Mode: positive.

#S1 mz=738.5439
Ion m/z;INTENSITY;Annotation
184.073;0.18;C5H15NO4P+
311.260;0.02;
365.267;0.01;
452.306;0.01;
526.329;0.01;
551.506;0.01;
552.512;0.01;
553.503;0.04;
597.488;0.32;
736.190;0.01;
738.538;1.00;C42H77NO7P+ precursor
-> Lipid: PC O-34:5 (C42H76NO7P, [M+H]+). Elutes at 344 s.

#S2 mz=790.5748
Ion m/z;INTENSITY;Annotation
184.073;0.17;C5H15NO4P+
401.249;0.01;
601.517;0.04;C39H69O4+
605.555;0.02;
607.470;0.03;
649.517;0.04;
703.573;0.13;
731.448;0.02;
732.546;0.02;
772.529;0.02;
790.567;1.00;C46H81NO7P+ precursor
-> ether phosphatidylcholine; PC O-38:7; C46H80NO7P; [M+H]+. Elutes at 344 s.

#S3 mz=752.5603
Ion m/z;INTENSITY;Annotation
117.070;0.01;
119.086;0.02;
121.101;0.02;
129.056;0.02;
131.085;0.02;
133.101;0.02;
135.116;0.01;
145.101;0.01;
147.116;0.02;
157.101;0.02;
159.117;0.01;
161.132;0.01;
171.116;0.02;
175.148;0.02;
185.132;0.02;
189.164;0.01;
201.163;0.02;
203.179;0.08;C15H23+
269.227;0.07;C20H29+
287.236;0.02;
294.315;0.09;C20H40N+
307.300;0.10;C21H39O+
312.327;0.02;
330.279;0.03;
361.273;0.92;C23H37O3+
362.278;0.02;
392.292;1.00;
448.318;0.02;
466.329;0.06;C23H49NO6P+
484.282;0.18;C25H43NO6P+
593.528;0.01;
611.539;0.62;C41H71O3+
612.545;0.01;
734.550;0.11;C43H77NO6P+
750.157;0.03;
752.557;0.76;C43H79NO7P+ precursor
-> [M+H]+ of PE O-38:5, C43H78NO7P. Confidence 0.98. Elutes at 434 s.

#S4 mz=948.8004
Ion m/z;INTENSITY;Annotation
197.079;0.01;C10H13O4+
203.179;0.01;C15H23+
269.226;0.01;C20H29+
287.238;0.01;C20H31O+
311.235;0.01;C22H31O+
339.291;0.01;
341.305;0.02;C21H41O3+
361.275;0.01;
601.514;0.01;
603.535;0.17;C39H71O4+
627.535;0.11;C41H71O4+
647.503;0.03;C43H67O4+
649.519;0.04;C43H69O4+
651.536;0.02;C43H71O4+
675.533;0.01;
931.777;0.06;C61H103O6+
948.802;1.00;C61H106NO6+ precursor
-> [M+NH4]+ of TG 58:8, C61H102O6 (rule-based lipid annotation). Elutes at 621 s.

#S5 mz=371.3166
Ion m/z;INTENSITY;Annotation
55.058;0.02;
57.073;0.02;
59.063;0.12;
71.088;0.05;
83.050;0.03;C5H7O+
88.113;0.06;
101.060;0.15;C5H9O2+
102.128;0.02;
111.044;0.25;C6H7O2+
129.054;0.72;C6H9O3+
147.065;0.20;C6H11O4+
147.113;0.01;
164.953;0.02;
166.950;0.12;
226.996;0.02;
241.180;0.18;C14H25O3+
244.988;0.01;
248.978;0.01;
259.191;0.26;C14H27O4+
266.974;0.01;
266.990;0.03;
268.261;0.03;
268.977;0.34;
284.167;0.01;
284.198;0.01;
285.175;0.01;
310.988;0.02;
311.018;0.01;
326.991;0.01;
353.241;0.02;
354.182;0.02;
354.315;0.01;
354.373;0.03;
355.215;0.03;
356.224;0.03;
371.317;1.00;C22H43O4+ precursor
-> Ion C22H43O4+, likely [M+H]+ of C22H42O4; structure open. Confidence 0.95. Elutes at 720 s.
Chance of each structure for C22H42O4 [M+H]+: Di(2-ethylhexyl) adipate, CCCCC(CC)COC(=O)CCCCC(=O)OCC(CC)CCCC 30% | Dioctyl adipate, CCCCCCCCOC(=O)CCCCC(=O)OCCCCCCCC 12% | bis(6-methylheptyl) hexanedioate, CC(C)CCCCCOC(=O)CCCCC(=O)OCCCCCC(C)C 4% | something else 54%

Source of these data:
Source: Mus musculus
Study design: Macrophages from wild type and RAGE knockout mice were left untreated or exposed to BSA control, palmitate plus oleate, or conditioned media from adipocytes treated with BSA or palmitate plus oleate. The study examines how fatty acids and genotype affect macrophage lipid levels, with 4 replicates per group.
Run details: method: QTOF positive mode; material: macrophages; genotype: RAGE knockout
Title: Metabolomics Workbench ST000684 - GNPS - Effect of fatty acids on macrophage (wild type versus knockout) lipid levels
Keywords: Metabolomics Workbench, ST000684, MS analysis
